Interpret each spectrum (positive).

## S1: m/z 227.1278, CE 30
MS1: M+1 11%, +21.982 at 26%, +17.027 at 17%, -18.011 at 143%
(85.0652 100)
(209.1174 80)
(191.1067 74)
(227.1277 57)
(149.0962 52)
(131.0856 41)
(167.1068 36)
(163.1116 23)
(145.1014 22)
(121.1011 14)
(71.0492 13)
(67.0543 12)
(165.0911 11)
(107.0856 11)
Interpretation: Tentative: 12-hydroxyjasmonic acid (C12H18O4, [M+H]+), O=C(O)CC1CCC(=O)C1CC=CCCO, or a close isomer. It comes off at 447 s.
Peaks:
227.1277 = C12H19O4+ (precursor)
209.1174 = C12H17O3+ (loss of H2O)
191.1067 = C12H15O2+ (loss of 2 H2O)
167.1068 = C10H15O2+ (loss of C2H4O2)
165.0911 = C10H13O2+ (loss of C2H6O2)
163.1116 = C11H15O+ (loss of CH2O2 + H2O)
149.0962 = C10H13O+ (loss of C2H6O3)
145.1014 = C11H13+ (loss of CH6O4)
131.0856 = C10H11+ (loss of C2H8O4)
85.0652 = C5H9O+
71.0492 = C4H7O+
67.0543 = C5H7+

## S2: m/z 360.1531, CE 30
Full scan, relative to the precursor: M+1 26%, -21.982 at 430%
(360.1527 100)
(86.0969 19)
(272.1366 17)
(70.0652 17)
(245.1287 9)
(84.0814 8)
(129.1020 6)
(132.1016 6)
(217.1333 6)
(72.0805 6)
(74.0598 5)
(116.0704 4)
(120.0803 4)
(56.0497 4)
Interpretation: Ion formula C16H23N3NaO5+; adduct and structure open. This ion alone may not settle the call. Estimated probability 0.92. It comes off at 449 s.
Peaks:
360.1527 = C16H23N3NaO5+ (precursor)
272.1366 = C13H19N3NaO2+ (loss of C3H4O3)
245.1287 = C14H17N2O2+
217.1333 = C13H17N2O+
132.1016 = C6H14NO2+
129.1020 = C6H13N2O+
120.0803 = C8H10N+
116.0704 = C5H10NO2+
86.0969 = C5H12N+
84.0814 = C5H10N+
74.0598 = C3H8NO+
72.0805 = C4H10N+
70.0652 = C4H8N+
56.0497 = C3H6N+

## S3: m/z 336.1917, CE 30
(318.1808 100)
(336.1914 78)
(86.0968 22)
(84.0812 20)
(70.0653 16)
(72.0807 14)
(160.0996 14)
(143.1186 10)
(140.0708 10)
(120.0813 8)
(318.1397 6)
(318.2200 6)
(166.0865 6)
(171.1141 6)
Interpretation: Ion formula probably C17H26N3O4+. Estimated probability 0.81. It comes off at 459 s.
Peaks:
336.1914 = C17H26N3O4+ (precursor)
318.1808 = C17H24N3O3+ (loss of H2O)
166.0865 = C9H12NO2+
160.0996 = C10H12N2+•
143.1186 = C7H15N2O+
140.0708 = C7H10NO2+
120.0813 = C8H10N+
86.0968 = C5H12N+
84.0812 = C5H10N+
72.0807 = C4H10N+
70.0653 = C4H8N+

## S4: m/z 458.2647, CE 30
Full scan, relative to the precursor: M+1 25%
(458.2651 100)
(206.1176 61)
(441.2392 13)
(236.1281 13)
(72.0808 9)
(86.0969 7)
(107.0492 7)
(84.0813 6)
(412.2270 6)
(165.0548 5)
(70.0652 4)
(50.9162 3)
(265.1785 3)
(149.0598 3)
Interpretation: Ion formula C25H36N3O5+; adduct and structure open. Likely class: Phenols. Estimated probability 1.00. It comes off at 443 s.
Peaks:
458.2651 = C25H36N3O5+ (precursor)
441.2392 = C25H33N2O5+ (loss of NH3)
236.1281 = C13H18NO3+
206.1176 = C12H16NO2+
165.0548 = C9H9O3+
149.0598 = C9H9O2+
107.0492 = C7H7O+
86.0969 = C5H12N+
84.0813 = C5H10N+
72.0808 = C4H10N+
70.0652 = C4H8N+

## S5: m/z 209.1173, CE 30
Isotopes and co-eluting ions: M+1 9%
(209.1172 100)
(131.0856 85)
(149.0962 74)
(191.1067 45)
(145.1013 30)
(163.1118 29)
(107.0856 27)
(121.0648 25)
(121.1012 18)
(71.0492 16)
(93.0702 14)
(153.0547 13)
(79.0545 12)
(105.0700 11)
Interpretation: Ion formula C12H17O3+; adduct and structure open. Estimated probability 1.00. It comes off at 446 s.
Peaks:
209.1172 = C12H17O3+ (precursor)
191.1067 = C12H15O2+ (loss of H2O)
163.1118 = C11H15O+ (loss of CH2O2)
153.0547 = C8H9O3+ (loss of C4H8)
149.0962 = C10H13O+ (loss of C2H4O2)
145.1013 = C11H13+ (loss of CH2O2 + H2O)
131.0856 = C10H11+ (loss of C2H6O3)
121.1012 = C9H13+ (loss of C3H4O3)
121.0648 = C8H9O+ (loss of C4H8O2)
107.0856 = C8H11+
105.0700 = C8H9+
93.0702 = C7H9+
79.0545 = C6H7+
71.0492 = C4H7O+

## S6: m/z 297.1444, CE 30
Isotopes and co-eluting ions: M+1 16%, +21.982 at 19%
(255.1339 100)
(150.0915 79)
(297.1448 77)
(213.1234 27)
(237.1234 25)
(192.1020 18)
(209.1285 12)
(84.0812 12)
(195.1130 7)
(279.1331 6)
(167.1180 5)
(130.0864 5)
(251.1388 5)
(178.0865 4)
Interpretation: Ion formula probably C14H21N2O5+. Estimated probability 0.51. It comes off at 446 s.
Peaks:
297.1448 = C14H21N2O5+ (precursor)
255.1339 = C12H19N2O4+ (loss of C2H2O)
251.1388 = C13H19N2O3+ (loss of CH2O2)
237.1234 = C12H17N2O3+ (loss of C2H4O2)
213.1234 = C10H17N2O3+ (loss of C4H4O2)
209.1285 = C11H17N2O2+ (loss of C3H4O3)
195.1130 = C10H15N2O2+
192.1020 = C11H14NO2+
178.0865 = C10H12NO2+
167.1180 = C9H15N2O+
150.0915 = C9H12NO+
130.0864 = C6H12NO2+
84.0812 = C5H10N+

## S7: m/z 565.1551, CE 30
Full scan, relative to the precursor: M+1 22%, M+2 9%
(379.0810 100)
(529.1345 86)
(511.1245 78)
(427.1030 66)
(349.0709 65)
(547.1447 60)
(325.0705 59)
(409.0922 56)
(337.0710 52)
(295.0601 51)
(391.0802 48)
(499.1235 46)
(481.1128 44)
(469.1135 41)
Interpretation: Neutral formula C26H28O14 ([M+H]+); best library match Isoschaftoside, SMILES O=c1cc(-c2ccc(O)cc2)oc2c(C3OC(CO)C(O)C(O)C3O)c(O)c(C3OCC(O)C(O)C3O)c(O)c12. Ambiguous: Schaftoside (O=c1cc(-c2ccc(O)cc2)oc2c(C3OCC(O)C(O)C3O)c(O)c(C3OC(CO)C(O)C(O)C3O)c(O)c12) fits too. Class: Phenylpropanoids and polyketides / Flavonoids. It comes off at 448 s.
Peaks:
547.1447 = C26H27O13+ (loss of H2O)
529.1345 = C26H25O12+ (loss of 2 H2O)
511.1245 = C26H23O11+ (loss of 3 H2O)
499.1235 = C25H23O11+ (loss of CH6O3)
481.1128 = C25H21O10+ (loss of CH8O4)
469.1135 = C24H21O10+ (loss of C2H8O4)
427.1030 = C22H19O9+
337.0710 = C19H13O6+
325.0705 = C18H13O6+
295.0601 = C17H11O5+

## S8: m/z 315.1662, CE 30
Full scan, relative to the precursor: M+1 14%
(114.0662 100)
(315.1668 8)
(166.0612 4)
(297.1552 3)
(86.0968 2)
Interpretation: C13H23N4O5+; most likely C13H22N4O5 as [M+H]+. No structure assigned. Estimated probability 0.86. It comes off at 452 s.
Peaks:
315.1668 = C13H23N4O5+ (precursor)
114.0662 = C4H8N3O+

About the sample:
Instrument: Thermo Q Exactive Orbitrap
Run type: pooled QC
Run details: material: Feces; chromatography: Reversed phase; Thermo Hypersil GOLD aQ (100 x 2.1mm,1.9um)
Dataset: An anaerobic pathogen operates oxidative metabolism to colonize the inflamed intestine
